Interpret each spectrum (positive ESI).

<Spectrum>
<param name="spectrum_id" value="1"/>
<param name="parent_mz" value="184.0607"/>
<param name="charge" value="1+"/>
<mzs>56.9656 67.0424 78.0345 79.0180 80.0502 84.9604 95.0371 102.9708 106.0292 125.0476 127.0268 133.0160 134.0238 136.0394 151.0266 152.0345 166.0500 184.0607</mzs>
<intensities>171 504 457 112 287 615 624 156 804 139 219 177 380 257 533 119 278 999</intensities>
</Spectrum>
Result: C8H10NO4+; most likely C8H9NO4 as [M+H]+. No structure assigned. (p = 0.99). Elutes at 265 s.
Possible structures for C8H9NO4 [M+H]+ (probability): 2-amino-4-hydroxy-5-methoxybenzoic acid, COc1cc(C(=O)O)c(N)cc1O, p=0.06 | 3-amino-2-hydroxy-4-methoxybenzoic acid, COc1ccc(C(=O)O)c(O)c1N, p=0.05 | none of these, p=0.89
Peak formulas, by exact mass: 184.0607 precursor | 166.0500 C8H8NO3+ loss of H2O | 152.0345 C7H6NO3+ loss of CH4O | 151.0266 C7H5NO3+• | 136.0394 C7H6NO2+ loss of CH4O2 | 134.0238 C7H4NO2+ loss of CH6O2 | 127.0268 C5H5NO3+• | 125.0476 C6H7NO2+• | 106.0292 C6H4NO+ loss of C2H6O3 | 95.0371 C5H5NO+• | 80.0502 C5H6N+ | 79.0180 C5H3O+ | 78.0345 C5H4N+

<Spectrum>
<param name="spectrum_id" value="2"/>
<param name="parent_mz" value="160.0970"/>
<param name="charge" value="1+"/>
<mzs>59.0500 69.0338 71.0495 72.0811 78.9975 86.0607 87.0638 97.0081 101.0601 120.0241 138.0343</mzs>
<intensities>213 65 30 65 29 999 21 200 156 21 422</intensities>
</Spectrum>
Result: C7H14NO3+; most likely C7H13NO3 as [M+H]+. No structure assigned. (p = 0.92). Elutes at 275 s.
Possible structures for C7H13NO3 [M+H]+ (probability): C2:0 N-Acyl 5-aminovaleric acid, CC(=O)NCCCCC(=O)O, p=0.18 | methyl 4-acetamidobutanoate, COC(=O)CCCNC(C)=O (in silico), p=0.07 | none of these, p=0.75
Peak formulas, by exact mass: 101.0601 C5H9O2+ loss of C2H5NO | 86.0607 C4H8NO+ loss of C3H6O2 | 72.0811 C4H10N+ loss of C3H4O3 | 69.0338 C4H5O+ loss of C3H9NO2 | 59.0500 C3H7O+

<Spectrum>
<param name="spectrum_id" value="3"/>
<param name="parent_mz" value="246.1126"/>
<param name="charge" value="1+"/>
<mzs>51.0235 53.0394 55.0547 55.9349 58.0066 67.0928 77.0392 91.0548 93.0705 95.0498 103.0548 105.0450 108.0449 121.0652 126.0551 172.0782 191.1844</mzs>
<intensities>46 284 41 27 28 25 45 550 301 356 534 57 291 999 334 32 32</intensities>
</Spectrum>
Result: Ion formula C14H16NO3+; adduct and structure open. (p = 1.00). Elutes at 276 s.
Peak formulas, by exact mass: 126.0551 C6H8NO2+ | 121.0652 C8H9O+ | 108.0449 C6H6NO+ | 103.0548 C8H7+ | 95.0498 C6H7O+ | 93.0705 C7H9+ | 91.0548 C7H7+ | 77.0392 C6H5+ | 55.0547 C4H7+ | 53.0394 C4H5+ | 51.0235 C4H3+

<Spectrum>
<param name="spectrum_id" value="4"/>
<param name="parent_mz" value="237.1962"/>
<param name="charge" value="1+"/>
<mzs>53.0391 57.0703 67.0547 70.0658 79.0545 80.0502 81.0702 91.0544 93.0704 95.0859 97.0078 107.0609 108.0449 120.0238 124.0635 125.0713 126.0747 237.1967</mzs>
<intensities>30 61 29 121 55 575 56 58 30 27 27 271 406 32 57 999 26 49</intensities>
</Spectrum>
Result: C14H25N2O+; most likely C14H24N2O as [M+H]+. No structure assigned. (p = 0.99). Elutes at 304 s.
Peak formulas, by exact mass: 237.1967 precursor | 125.0713 C6H9N2O+ | 108.0449 C6H6NO+ | 107.0609 C6H7N2+ | 91.0544 C7H7+ | 81.0702 C6H9+ | 80.0502 C5H6N+ | 79.0545 C6H7+ | 70.0658 C4H8N+ | 57.0703 C4H9+

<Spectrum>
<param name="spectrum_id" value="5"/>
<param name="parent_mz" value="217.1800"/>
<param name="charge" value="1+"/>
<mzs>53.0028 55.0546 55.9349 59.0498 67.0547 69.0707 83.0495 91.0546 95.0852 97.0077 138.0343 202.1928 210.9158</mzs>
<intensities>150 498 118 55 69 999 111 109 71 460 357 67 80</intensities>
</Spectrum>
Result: C12H25O3+; most likely C12H24O3 as [M+H]+. No structure assigned. (p = 0.93). Elutes at 307 s.
Possible structures for C12H24O3 [M+H]+ (probability): CC(C)C(=O)OCC(C)(C)C(O)C(C)C, p=0.07 | (1-hydroxy-2,2,4-trimethylpentan-3-yl) 2-methylpropanoate, CC(C)C(=O)OC(C(C)C)C(C)(C)CO, p=0.04 | none of these, p=0.89
Peak formulas, by exact mass: 95.0852 C7H11+ | 91.0546 C7H7+ | 83.0495 C5H7O+ | 69.0707 C5H9+ | 67.0547 C5H7+ | 59.0498 C3H7O+ | 55.0546 C4H7+ | 53.0028 C3HO+

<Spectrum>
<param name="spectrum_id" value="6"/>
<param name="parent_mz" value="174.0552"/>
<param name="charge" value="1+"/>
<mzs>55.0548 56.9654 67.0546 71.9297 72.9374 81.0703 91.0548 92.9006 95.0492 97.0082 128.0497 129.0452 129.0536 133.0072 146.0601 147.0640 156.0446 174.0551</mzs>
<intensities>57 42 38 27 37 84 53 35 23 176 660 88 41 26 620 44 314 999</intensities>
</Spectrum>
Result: C10H8NO2+; most likely C10H7NO2 as [M+H]+. No structure assigned. (p = 0.94). Elutes at 343 s.
Possible structures for C10H7NO2 [M+H]+ (probability): 2-quinolinecarboxylic acid, O=C(O)c1ccc2ccccc2n1, p=0.44 | none of these, p=0.56
Peak formulas, by exact mass: 174.0551 precursor | 156.0446 C10H6NO+ loss of H2O | 146.0601 C9H8NO+ loss of CO | 128.0497 C9H6N+ loss of CH2O2 | 91.0548 C7H7+ loss of C3HNO2

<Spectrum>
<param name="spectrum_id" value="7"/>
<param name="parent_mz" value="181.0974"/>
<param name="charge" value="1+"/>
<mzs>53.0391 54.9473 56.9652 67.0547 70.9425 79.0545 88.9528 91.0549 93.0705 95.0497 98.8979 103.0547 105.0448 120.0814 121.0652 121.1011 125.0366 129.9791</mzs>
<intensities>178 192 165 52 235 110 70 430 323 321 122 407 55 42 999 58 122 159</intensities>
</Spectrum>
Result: Ion formula C9H13N2O2+; adduct and structure open. (p = 0.94). Elutes at 347 s.
Peak formulas, by exact mass: 121.0652 C8H9O+ loss of CH4N2O | 120.0814 C8H10N+ loss of CH3NO2 | 105.0448 C6H5N2+ loss of C3H8O2 | 103.0547 C8H7+ loss of CH6N2O2 | 95.0497 C6H7O+ loss of C3H6N2O | 93.0705 C7H9+ loss of C2H4N2O2 | 91.0549 C7H7+ loss of C2H6N2O2 | 79.0545 C6H7+ | 67.0547 C5H7+ | 53.0391 C4H5+

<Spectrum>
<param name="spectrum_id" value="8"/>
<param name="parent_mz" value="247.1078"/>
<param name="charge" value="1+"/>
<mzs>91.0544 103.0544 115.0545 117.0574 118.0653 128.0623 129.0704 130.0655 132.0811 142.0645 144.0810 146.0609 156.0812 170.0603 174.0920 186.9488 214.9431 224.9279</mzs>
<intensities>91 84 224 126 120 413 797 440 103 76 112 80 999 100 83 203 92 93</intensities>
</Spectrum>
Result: C13H15N2O3+; most likely C13H14N2O3 as [M+H]+. No structure assigned. (p = 0.94). Elutes at 437 s.
Possible structures for C13H14N2O3 [M+H]+ (probability): O=C(O)C1Cc2c([nH]c3ccccc23)C(CO)N1, p=0.44 | 3-(3-acetylindol-3-yl)-2-aminopropanoic acid, CC(=O)C1(CC(N)C(=O)O)C=Nc2ccccc21, p=0.10 | 3-[amino(1H-indol-3-yl)methyl]oxetane-3-carboxylic acid, NC(c1c[nH]c2ccccc12)C1(C(=O)O)COC1, p=0.03 | 2-amino-2-[3-(1H-indol-3-yl)oxetan-3-yl]acetic acid, NC(C(=O)O)C1(c2c[nH]c3ccccc23)COC1, p=0.03 | 3-amino-5-(hydroxymethyl)-4-(1H-indol-3-yl)oxolan-2-one, NC1C(=O)OC(CO)C1c1c[nH]c2ccccc12, p=0.03 | none of these, p=0.37
Peak formulas, by exact mass: 174.0920 C11H12NO+ loss of C2H3NO2 | 170.0603 C11H8NO+ loss of C2H7NO2 | 156.0812 C11H10N+ loss of C2H5NO3 | 146.0609 C9H8NO+ | 144.0810 C10H10N+ | 142.0645 C10H8N+ | 132.0811 C9H10N+ | 130.0655 C9H8N+ | 129.0704 C10H9+ | 128.0623 C10H8+• | 118.0653 C8H8N+ | 117.0574 C8H7N+• | 115.0545 C9H7+ | 103.0544 C8H7+ | 91.0544 C7H7+

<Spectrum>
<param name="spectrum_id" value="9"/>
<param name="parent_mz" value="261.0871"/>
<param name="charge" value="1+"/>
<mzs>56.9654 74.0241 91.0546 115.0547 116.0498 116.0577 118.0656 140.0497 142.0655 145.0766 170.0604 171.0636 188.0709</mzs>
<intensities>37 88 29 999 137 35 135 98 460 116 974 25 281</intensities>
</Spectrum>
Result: C13H13N2O4+; most likely C13H12N2O4 as [M+H]+. No structure assigned. (p = 0.87). Elutes at 451 s.
Possible structures for C13H12N2O4 [M+H]+ (probability): O=C(O)C1Cc2c([nH]c3ccccc23)C(C(=O)O)N1, p=0.34 | none of these, p=0.66
Peak formulas, by exact mass: 188.0709 C11H10NO2+ loss of C2H3NO2 | 170.0604 C11H8NO+ loss of C2H5NO3 | 145.0766 C9H9N2+ | 142.0655 C10H8N+ | 140.0497 C10H6N+ | 118.0656 C8H8N+ | 116.0498 C8H6N+ | 115.0547 C9H7+ | 74.0241 C2H4NO2+

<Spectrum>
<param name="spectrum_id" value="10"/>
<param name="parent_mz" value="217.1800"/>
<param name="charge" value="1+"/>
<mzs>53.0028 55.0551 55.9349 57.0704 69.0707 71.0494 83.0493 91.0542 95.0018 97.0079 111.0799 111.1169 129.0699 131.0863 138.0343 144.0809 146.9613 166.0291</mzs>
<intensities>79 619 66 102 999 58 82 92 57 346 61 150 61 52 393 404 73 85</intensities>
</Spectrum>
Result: C12H25O3+; most likely C12H24O3 as [M+H]+. No structure assigned. (p = 0.93). Elutes at 476 s.
Possible structures for C12H24O3 [M+H]+ (probability): CC(C)C(=O)OCC(C)(C)C(O)C(C)C, p=0.07 | (1-hydroxy-2,2,4-trimethylpentan-3-yl) 2-methylpropanoate, CC(C)C(=O)OC(C(C)C)C(C)(C)CO, p=0.04 | none of these, p=0.89
Peak formulas, by exact mass: 111.1169 C8H15+ | 111.0799 C7H11O+ | 91.0542 C7H7+ | 83.0493 C5H7O+ | 71.0494 C4H7O+ | 69.0707 C5H9+ | 57.0704 C4H9+ | 55.0551 C4H7+ | 53.0028 C3HO+

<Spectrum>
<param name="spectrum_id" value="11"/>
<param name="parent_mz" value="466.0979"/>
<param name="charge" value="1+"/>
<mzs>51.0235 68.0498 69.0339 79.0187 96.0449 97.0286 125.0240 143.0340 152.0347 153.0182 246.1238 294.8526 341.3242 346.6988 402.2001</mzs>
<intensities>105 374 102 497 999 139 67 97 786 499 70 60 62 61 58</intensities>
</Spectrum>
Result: Ion formula C20H20NO12+; adduct and structure open. (p = 0.97). Elutes at 477 s.
Peak formulas, by exact mass: 153.0182 C7H5O4+ | 152.0347 C7H6NO3+ | 143.0340 C6H7O4+ | 125.0240 C6H5O3+ | 97.0286 C5H5O2+ | 96.0449 C5H6NO+ | 79.0187 C5H3O+ | 69.0339 C4H5O+ | 68.0498 C4H6N+ | 51.0235 C4H3+

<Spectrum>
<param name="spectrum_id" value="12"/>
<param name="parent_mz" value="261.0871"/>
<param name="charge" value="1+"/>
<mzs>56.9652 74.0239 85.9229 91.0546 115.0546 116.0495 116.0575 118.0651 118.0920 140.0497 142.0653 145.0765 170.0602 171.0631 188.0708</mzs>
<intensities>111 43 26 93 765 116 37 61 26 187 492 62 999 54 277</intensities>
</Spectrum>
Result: C13H13N2O4+; most likely C13H12N2O4 as [M+H]+. No structure assigned. (p = 0.87). Elutes at 508 s.
Possible structures for C13H12N2O4 [M+H]+ (probability): O=C(O)C1Cc2c([nH]c3ccccc23)C(C(=O)O)N1, p=0.51 | none of these, p=0.49
Peak formulas, by exact mass: 188.0708 C11H10NO2+ loss of C2H3NO2 | 170.0602 C11H8NO+ loss of C2H5NO3 | 145.0765 C9H9N2+ | 142.0653 C10H8N+ | 140.0497 C10H6N+ | 118.0651 C8H8N+ | 116.0495 C8H6N+ | 115.0546 C9H7+ | 91.0546 C7H7+ | 74.0239 C2H4NO2+

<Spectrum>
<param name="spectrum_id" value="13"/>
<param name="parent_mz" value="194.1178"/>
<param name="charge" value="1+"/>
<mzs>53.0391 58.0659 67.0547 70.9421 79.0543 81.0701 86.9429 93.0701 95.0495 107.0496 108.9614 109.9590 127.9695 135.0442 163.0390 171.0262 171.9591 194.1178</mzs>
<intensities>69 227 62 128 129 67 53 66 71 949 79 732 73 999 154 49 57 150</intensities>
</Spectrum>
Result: C11H16NO2+; most likely C11H15NO2 as [M+H]+. No structure assigned. (p = 0.95). Elutes at 509 s.
Peak formulas, by exact mass: 194.1178 precursor | 135.0442 C8H7O2+ loss of C3H9N | 107.0496 C7H7O+ loss of C4H9NO | 95.0495 C6H7O+ loss of C5H9NO | 93.0701 C7H9+ | 81.0701 C6H9+ | 79.0543 C6H7+ | 67.0547 C5H7+ | 58.0659 C3H8N+ | 53.0391 C4H5+

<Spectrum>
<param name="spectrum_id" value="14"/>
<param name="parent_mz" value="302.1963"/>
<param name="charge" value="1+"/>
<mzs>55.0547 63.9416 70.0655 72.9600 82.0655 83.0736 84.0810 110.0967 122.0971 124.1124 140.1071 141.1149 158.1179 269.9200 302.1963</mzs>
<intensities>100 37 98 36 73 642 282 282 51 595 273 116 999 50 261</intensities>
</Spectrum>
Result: Neutral formula C15H27NO5 ([M+H]+); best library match Trachelanthine, SMILES CC(C)C(O)(C(=O)OCC1CC[N+]2([O-])CCCC12)C(C)O. Elutes at 515 s.
Peak formulas, by exact mass: 302.1963 precursor | 158.1179 C8H16NO2+ | 140.1071 C8H14NO+ | 124.1124 C8H14N+ | 122.0971 C8H12N+ | 110.0967 C7H12N+ | 84.0810 C5H10N+ | 82.0655 C5H8N+ | 70.0655 C4H8N+ pyrrolinium (proline/pyrrolidine immonium) | 55.0547 C4H7+

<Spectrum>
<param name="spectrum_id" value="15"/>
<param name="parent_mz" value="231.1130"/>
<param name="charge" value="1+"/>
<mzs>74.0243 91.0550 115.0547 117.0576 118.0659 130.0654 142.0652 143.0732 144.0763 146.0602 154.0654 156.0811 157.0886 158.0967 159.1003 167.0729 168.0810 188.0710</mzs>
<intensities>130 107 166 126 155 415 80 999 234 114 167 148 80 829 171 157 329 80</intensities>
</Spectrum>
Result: Neutral formula C13H14N2O2 ([M+H]+); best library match Tetrahydroharman-3-carboxylic acid, SMILES CC1NC(C(=O)O)Cc2c1[nH]c1ccccc21. Elutes at 518 s.
Peak formulas, by exact mass: 168.0810 C12H10N+ loss of CH5NO2 | 167.0729 C12H9N+• | 158.0967 C11H12N+ loss of C2H3NO2 | 156.0811 C11H10N+ loss of C2H5NO2 | 154.0654 C11H8N+ loss of C2H7NO2 | 146.0602 C9H8NO+ loss of C4H7NO | 143.0732 C10H9N+• | 142.0652 C10H8N+ loss of C3H7NO2 | 130.0654 C9H8N+ indolylmethyl (quinolinium) | 118.0659 C8H8N+ | 117.0576 C8H7N+• | 115.0547 C9H7+ | 91.0550 C7H7+ | 74.0243 C2H4NO2+

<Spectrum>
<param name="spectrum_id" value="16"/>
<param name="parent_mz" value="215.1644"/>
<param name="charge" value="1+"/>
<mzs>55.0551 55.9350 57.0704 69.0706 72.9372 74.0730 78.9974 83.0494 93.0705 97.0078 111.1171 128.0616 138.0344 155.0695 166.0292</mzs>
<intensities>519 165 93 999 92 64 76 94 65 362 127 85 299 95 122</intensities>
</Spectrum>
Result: Ion formula C12H23O3+; adduct and structure open. (p = 0.98). Elutes at 520 s.
Peak formulas, by exact mass: 111.1171 C8H15+ | 93.0705 C7H9+ | 83.0494 C5H7O+ | 69.0706 C5H9+ | 57.0704 C4H9+ | 55.0551 C4H7+

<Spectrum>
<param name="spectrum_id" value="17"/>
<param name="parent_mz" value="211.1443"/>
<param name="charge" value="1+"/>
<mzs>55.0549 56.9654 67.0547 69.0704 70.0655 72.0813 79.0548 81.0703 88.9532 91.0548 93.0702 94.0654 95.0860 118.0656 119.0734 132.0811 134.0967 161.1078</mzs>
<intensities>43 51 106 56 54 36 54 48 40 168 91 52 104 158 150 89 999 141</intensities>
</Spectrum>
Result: C11H19N2O2+; most likely C11H15NO2 as [M+NH4]+. No structure assigned. (p = 0.92). Elutes at 536 s.
Peak formulas, by exact mass: 161.1078 C10H13N2+ loss of CH6O2 | 134.0967 C9H12N+ loss of C2H7NO2 | 132.0811 C9H10N+ loss of C2H9NO2 | 119.0734 C8H9N+• | 118.0656 C8H8N+ loss of C3H11NO2 | 95.0860 C7H11+ | 94.0654 C6H8N+ | 93.0702 C7H9+ | 91.0548 C7H7+ | 81.0703 C6H9+ | 79.0548 C6H7+ | 70.0655 C4H8N+ | 69.0704 C5H9+ | 67.0547 C5H7+ | 55.0549 C4H7+

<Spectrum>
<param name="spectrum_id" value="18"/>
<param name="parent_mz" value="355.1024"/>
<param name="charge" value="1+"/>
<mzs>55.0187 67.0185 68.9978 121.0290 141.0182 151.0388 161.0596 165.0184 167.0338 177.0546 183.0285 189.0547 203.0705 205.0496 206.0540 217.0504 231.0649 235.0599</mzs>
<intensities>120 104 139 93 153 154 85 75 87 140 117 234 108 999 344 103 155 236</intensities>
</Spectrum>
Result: C16H19O9+; most likely C16H18O9 as [M+H]+. No structure assigned. (p = 0.98). Elutes at 542 s.
Possible structures for C16H18O9 [M+H]+ (probability): Biflorin, Cc1cc(=O)c2c(O)c(C3OC(CO)C(O)C(O)C3O)c(O)cc2o1, p=0.47 | Isobiflorin, Cc1cc(=O)c2c(O)cc(O)c(C3OC(CO)C(O)C(O)C3O)c2o1, p=0.11 | none of these, p=0.42
Peak formulas, by exact mass: 235.0599 C12H11O5+ | 231.0649 C13H11O4+ | 217.0504 C12H9O4+ | 205.0496 C11H9O4+ | 203.0705 C12H11O3+ | 189.0547 C11H9O3+ | 183.0285 C8H7O5+ | 177.0546 C10H9O3+ | 167.0338 C8H7O4+ | 165.0184 C8H5O4+ | 161.0596 C10H9O2+ | 151.0388 C8H7O3+ | 141.0182 C6H5O4+ | 121.0290 C7H5O2+ | 68.9978 C3HO2+ | 67.0185 C4H3O+ | 55.0187 C3H3O+

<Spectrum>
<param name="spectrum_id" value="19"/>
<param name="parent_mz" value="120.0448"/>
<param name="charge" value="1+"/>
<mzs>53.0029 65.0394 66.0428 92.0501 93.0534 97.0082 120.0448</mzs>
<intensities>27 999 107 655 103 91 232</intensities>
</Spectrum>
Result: [M+H-H2O]+ of C7H7NO2: 2-Aminobenzoic acid, Nc1ccccc1C(=O)O. (p = 0.94). Elutes at 577 s.
Possible structures for C7H7NO2 [M+H-H2O]+ (probability): 2-Aminobenzoic acid, Nc1ccccc1C(=O)O, p=0.94 | none of these, p=0.06
Peak formulas, by exact mass: 120.0448 precursor | 92.0501 C6H6N+ loss of CO | 65.0394 C5H5+ loss of C2HNO

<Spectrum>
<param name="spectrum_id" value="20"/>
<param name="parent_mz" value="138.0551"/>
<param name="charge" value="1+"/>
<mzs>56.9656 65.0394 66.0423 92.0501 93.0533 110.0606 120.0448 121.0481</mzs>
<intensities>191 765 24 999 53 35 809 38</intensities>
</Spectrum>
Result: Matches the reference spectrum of 2-Aminobenzoic acid. Formula C7H7NO2, ion [M+H]+, structure c1ccc(C(=O)O)c(N)c1. Elutes at 586 s.
Peak formulas, by exact mass: 120.0448 C7H6NO+ loss of H2O | 110.0606 C6H8NO+ loss of CO | 92.0501 C6H6N+ loss of CH2O2 | 65.0394 C5H5+ loss of C2H3NO2

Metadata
Acquired on: Thermo-Fisher Q-Orbitrap MS/MS
Preparation in this study: UHPLC-Q-Exactive Orbitrap MS/MS of Chinese medicine extracts.
Title: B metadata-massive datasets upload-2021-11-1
